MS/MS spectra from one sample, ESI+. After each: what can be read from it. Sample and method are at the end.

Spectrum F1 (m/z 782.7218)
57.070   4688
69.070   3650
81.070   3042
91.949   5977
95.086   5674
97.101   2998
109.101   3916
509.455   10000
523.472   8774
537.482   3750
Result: The ion is C48H96NO6+. Likely class: Glycerolipids. RT 1218 s. CE 27.5.
Assigned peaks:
  57.070 = C4H9+
  69.070 = C5H9+
  81.070 = C6H9+
  95.086 = C7H11+
  97.101 = C7H13+
  109.101 = C8H13+
  509.455 = C32H61O4+
  523.472 = C33H63O4+

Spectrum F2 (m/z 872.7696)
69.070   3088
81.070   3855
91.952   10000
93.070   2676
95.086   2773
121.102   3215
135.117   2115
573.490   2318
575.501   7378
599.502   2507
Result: Level 3: TG 52:4 | C55H98O6 | [M+NH4]+. RT 1226 s. CE 27.5.
Assigned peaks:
  69.070 = C5H9+
  81.070 = C6H9+
  93.070 = C7H9+
  95.086 = C7H11+
  121.102 = C9H13+
  135.117 = C10H15+
  573.490 = C37H65O4+
  575.501 = C37H67O4+
  599.502 = C39H67O4+

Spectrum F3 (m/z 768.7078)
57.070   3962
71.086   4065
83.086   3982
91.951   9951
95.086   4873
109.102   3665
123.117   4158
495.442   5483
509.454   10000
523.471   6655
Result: The ion is C47H94NO6+. Likely class: Glycerolipids. RT 1206 s. CE 27.5.
Assigned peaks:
  57.070 = C4H9+
  71.086 = C5H11+
  83.086 = C6H11+
  95.086 = C7H11+
  109.102 = C8H13+
  123.117 = C9H15+
  495.442 = C31H59O4+
  509.454 = C32H61O4+
  523.471 = C33H63O4+

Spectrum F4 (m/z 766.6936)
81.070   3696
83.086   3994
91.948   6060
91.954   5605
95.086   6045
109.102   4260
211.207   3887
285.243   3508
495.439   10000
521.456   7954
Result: The ion is C47H92NO6+. Likely class: Glycerolipids. RT 1177 s. CE 27.5.
Assigned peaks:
  81.070 = C6H9+
  83.086 = C6H11+
  95.086 = C7H11+
  109.102 = C8H13+
  211.207 = C14H27O+
  285.243 = C17H33O3+
  495.439 = C31H59O4+
  521.456 = C33H61O4+

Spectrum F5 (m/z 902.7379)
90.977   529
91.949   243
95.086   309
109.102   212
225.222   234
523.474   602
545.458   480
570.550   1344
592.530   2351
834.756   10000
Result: The ion is C53H101NNaO8+. Another ion of the same compound would help confirm this. RT 1239 s. CE 27.5.
Assigned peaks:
  570.550 = C35H72NO4+

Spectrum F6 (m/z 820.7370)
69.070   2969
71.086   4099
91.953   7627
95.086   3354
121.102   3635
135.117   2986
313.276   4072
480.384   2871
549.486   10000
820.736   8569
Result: C51H98NO6+; most likely C51H94O6 as [M+NH4]+. No structure assigned. Likely class: Glycerolipids. RT 1234 s. CE 27.5.
Assigned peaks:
  69.070 = C5H9+
  71.086 = C5H11+
  95.086 = C7H11+
  121.102 = C9H13+
  135.117 = C10H15+
  313.276 = C19H37O3+
  549.486 = C35H65O4+
  820.736 = C51H98NO6+ precursor

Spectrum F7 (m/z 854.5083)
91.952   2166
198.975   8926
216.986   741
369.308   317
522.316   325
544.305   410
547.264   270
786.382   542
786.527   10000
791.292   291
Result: Unknown. RT 541 s. CE 27.5.

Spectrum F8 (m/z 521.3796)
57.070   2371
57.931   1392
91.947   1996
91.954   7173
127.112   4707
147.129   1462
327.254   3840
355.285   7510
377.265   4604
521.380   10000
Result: C29H54NaO6+; most likely C29H54O6 as [M+Na]+. No structure assigned. Likely class: Glycerolipids. RT 424 s. CE 27.5.
Assigned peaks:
  57.070 = C4H9+
  127.112 = C8H15O+
  377.265 = C21H38NaO4+
  521.380 = C29H54NaO6+ precursor

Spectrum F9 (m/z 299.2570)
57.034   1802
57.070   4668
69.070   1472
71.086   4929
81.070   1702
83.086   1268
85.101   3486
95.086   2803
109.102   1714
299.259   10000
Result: The ion is C18H35O3+. Likely class: Glycerolipids. RT 806 s. CE 27.5.
Assigned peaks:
  57.034 = C3H5O+
  57.070 = C4H9+
  69.070 = C5H9+
  71.086 = C5H11+
  81.070 = C6H9+
  83.086 = C6H11+
  85.101 = C6H13+
  95.086 = C7H11+
  109.102 = C8H13+
  299.259 = C18H35O3+ precursor

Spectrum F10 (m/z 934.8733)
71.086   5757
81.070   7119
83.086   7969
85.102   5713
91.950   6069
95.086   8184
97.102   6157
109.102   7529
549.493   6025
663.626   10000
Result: The ion is C59H116NO6+. Likely class: Glycerolipids. RT 1315 s. CE 27.5.
Assigned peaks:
  71.086 = C5H11+
  81.070 = C6H9+
  83.086 = C6H11+
  85.102 = C6H13+
  95.086 = C7H11+
  97.102 = C7H13+
  109.102 = C8H13+
  549.493 = C35H65O4+
  663.626 = C43H83O4+

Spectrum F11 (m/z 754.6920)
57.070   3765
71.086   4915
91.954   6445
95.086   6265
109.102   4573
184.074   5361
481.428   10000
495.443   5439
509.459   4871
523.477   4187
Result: Level 4: C46H92NO6+. RT 1187 s. CE 27.5.
Assigned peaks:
  57.070 = C4H9+
  71.086 = C5H11+
  95.086 = C7H11+
  109.102 = C8H13+
  481.428 = C30H57O4+
  495.443 = C31H59O4+
  509.459 = C32H61O4+
  523.477 = C33H63O4+

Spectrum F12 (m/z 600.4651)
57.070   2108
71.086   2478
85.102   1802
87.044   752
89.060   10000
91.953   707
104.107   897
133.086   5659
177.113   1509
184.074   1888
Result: The ion is C30H66NO10+. Likely class: Organooxygen compounds. RT 186 s. CE 27.5.
Assigned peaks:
  57.070 = C4H9+
  71.086 = C5H11+
  85.102 = C6H13+
  87.044 = C4H7O2+
  89.060 = C4H9O2+
  133.086 = C6H13O3+
  177.113 = C8H17O4+

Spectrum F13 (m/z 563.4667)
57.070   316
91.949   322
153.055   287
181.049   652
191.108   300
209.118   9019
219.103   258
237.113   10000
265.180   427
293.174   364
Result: The ion is C35H63O5+. RT 636 s. CE 27.5.
Assigned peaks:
  181.049 = C9H9O4+
  209.118 = C12H17O3+
  237.113 = C13H17O4+
  265.180 = C16H25O3+

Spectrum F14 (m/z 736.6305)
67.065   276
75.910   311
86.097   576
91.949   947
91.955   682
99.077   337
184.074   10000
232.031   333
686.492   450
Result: No confident match or formula. RT 523 s. CE 27.5.

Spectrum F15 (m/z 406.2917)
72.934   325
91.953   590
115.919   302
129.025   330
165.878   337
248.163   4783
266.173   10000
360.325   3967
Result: Not annotated. RT 260 s. CE 27.5.

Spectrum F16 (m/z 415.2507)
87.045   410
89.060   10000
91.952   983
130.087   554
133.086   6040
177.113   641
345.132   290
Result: [M+H]+ of C18H38O10: Nonaethylene glycol, OCCOCCOCCOCCOCCOCCOCCOCCOCCO. Likely class: Organooxygen compounds. RT 81 s. CE 27.5.
Structure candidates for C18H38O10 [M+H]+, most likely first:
  Nonaethylene glycol, OCCOCCOCCOCCOCCOCCOCCOCCOCCO, p=0.92
  something else, p=0.08
Assigned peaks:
  87.045 = C4H7O2+
  89.060 = C4H9O2+ (*CCOCCO)
  133.086 = C6H13O3+ (*CCOCCOCCO)
  177.113 = C8H17O4+ (*CCOCCOCCOCCO)

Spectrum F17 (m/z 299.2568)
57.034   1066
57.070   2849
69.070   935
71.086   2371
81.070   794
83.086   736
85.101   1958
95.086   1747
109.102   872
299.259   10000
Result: The ion is C18H35O3+. Likely class: Glycerolipids. RT 231 s. CE 27.5.
Assigned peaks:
  57.034 = C3H5O+
  57.070 = C4H9+
  69.070 = C5H9+
  71.086 = C5H11+
  81.070 = C6H9+
  83.086 = C6H11+
  85.101 = C6H13+
  95.086 = C7H11+
  109.102 = C8H13+
  299.259 = C18H35O3+ precursor

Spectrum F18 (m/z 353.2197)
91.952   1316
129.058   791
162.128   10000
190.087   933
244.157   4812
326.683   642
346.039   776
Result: The ion is C22H29N2O2+. Likely class: Oxazinanes. RT 83 s. CE 27.5.
Assigned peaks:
  162.128 = C11H16N+
  190.087 = C11H12NO2+

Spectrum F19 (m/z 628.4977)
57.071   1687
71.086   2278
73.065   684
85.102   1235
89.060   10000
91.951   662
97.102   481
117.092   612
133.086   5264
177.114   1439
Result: C32H70NO10+; most likely C32H66O10 as [M+NH4]+. No structure assigned. Likely class: Organooxygen compounds. RT 238 s. CE 27.5.
Structure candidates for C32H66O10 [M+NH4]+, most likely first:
  CCCCCCCCCCCCCCOCCOCCOCCOCCOCCOCCOCCOCCOCCO, p=0.50
  something else, p=0.50
Assigned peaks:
  57.071 = C4H9+
  71.086 = C5H11+
  73.065 = C4H9O+
  85.102 = C6H13+
  89.060 = C4H9O2+
  97.102 = C7H13+
  117.092 = C6H13O2+
  133.086 = C6H13O3+
  177.114 = C8H17O4+

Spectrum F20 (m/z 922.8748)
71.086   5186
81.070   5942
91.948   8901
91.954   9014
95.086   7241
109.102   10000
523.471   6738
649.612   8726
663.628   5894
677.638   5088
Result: The ion is C58H116NO6+. Likely class: Glycerolipids. RT 1320 s. CE 27.5.
Assigned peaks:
  71.086 = C5H11+
  81.070 = C6H9+
  95.086 = C7H11+
  109.102 = C8H13+
  523.471 = C33H63O4+
  649.612 = C42H81O4+
  663.628 = C43H83O4+

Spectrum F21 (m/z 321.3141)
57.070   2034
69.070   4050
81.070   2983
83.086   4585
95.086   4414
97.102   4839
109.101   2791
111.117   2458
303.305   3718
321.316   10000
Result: The ion is C22H41O+. RT 352 s. CE 27.5.
Assigned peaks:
  57.070 = C4H9+
  69.070 = C5H9+
  81.070 = C6H9+
  83.086 = C6H11+
  95.086 = C7H11+
  97.102 = C7H13+
  109.101 = C8H13+
  111.117 = C8H15+
  303.305 = C22H39+ (H2O lost)
  321.316 = C22H41O+ precursor

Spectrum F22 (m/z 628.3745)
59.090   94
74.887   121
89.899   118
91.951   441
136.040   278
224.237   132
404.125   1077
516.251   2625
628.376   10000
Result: [M+H]+ of C38H49N3O5: Bemotrizinol, CCCCC(CC)COc1ccc(-c2nc(-c3ccc(OC)cc3)nc(-c3ccc(OCC(CC)CCCC)cc3O)n2)c(O)c1. Likely class: Phenol ethers. RT 1064 s. CE 27.5.
Structure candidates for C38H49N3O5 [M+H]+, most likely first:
  Bemotrizinol, CCCCC(CC)COc1ccc(-c2nc(-c3ccc(OC)cc3)nc(-c3ccc(OCC(CC)CCCC)cc3O)n2)c(O)c1, p=0.90
  something else, p=0.10
Assigned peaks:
  136.040 = C7H6NO2+
  224.237 = C15H30N+
  404.125 = C22H18N3O5+
  516.251 = C30H34N3O5+
  628.376 = C38H50N3O5+ precursor

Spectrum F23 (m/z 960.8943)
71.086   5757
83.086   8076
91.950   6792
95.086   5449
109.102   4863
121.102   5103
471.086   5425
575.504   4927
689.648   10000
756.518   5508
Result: Best ion formula, uncertain: C61H118NO6+. RT 1325 s. CE 27.5.
Assigned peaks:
  71.086 = C5H11+
  83.086 = C6H11+
  95.086 = C7H11+
  109.102 = C8H13+
  121.102 = C9H13+
  575.504 = C37H67O4+
  689.648 = C45H85O4+

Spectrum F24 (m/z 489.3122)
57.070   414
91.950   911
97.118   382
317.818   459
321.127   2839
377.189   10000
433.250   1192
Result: C29H46O4P+; most likely C29H45O4P as [M+H]+. No structure assigned. RT 273 s. CE 27.5.
Structure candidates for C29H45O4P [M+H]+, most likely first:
  bis(2,4-ditert-butylphenyl) methyl phosphate, COP(=O)(Oc1ccc(C(C)(C)C)cc1C(C)(C)C)Oc1ccc(C(C)(C)C)cc1C(C)(C)C, p=0.37
  something else, p=0.63
Assigned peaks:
  57.070 = C4H9+
  321.127 = C17H22O4P+
  377.189 = C21H30O4P+
  433.250 = C25H38O4P+ (C4H8 lost)

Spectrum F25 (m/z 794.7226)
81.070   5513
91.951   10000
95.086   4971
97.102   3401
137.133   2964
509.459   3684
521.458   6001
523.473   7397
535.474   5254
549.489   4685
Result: Level 3: TG 46:1 | C49H92O6 | [M+NH4]+. Sum composition; the individual chains are not resolved. RT 1209 s. CE 27.5.
Assigned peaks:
  81.070 = C6H9+
  95.086 = C7H11+
  97.102 = C7H13+
  137.133 = C10H17+
  509.459 = C32H61O4+
  521.458 = C33H61O4+
  523.473 = C33H63O4+
  535.474 = C34H63O4+
  549.489 = C35H65O4+

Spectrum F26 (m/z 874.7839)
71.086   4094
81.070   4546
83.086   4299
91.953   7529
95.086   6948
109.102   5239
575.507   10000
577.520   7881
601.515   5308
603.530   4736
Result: The ion is C55H104NO6+. Likely class: Glycerolipids. RT 1255 s. CE 27.5.
Assigned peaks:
  71.086 = C5H11+
  81.070 = C6H9+
  83.086 = C6H11+
  95.086 = C7H11+
  109.102 = C8H13+
  575.507 = C37H67O4+
  577.520 = C37H69O4+
  601.515 = C39H69O4+
  603.530 = C39H71O4+

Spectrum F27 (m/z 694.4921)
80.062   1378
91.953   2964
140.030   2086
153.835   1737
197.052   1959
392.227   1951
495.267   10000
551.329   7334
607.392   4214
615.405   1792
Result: Unknown. RT 608 s. CE 27.5.

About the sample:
Instrument: Thermo Q Exactive Orbitrap
Run type: blank
Study: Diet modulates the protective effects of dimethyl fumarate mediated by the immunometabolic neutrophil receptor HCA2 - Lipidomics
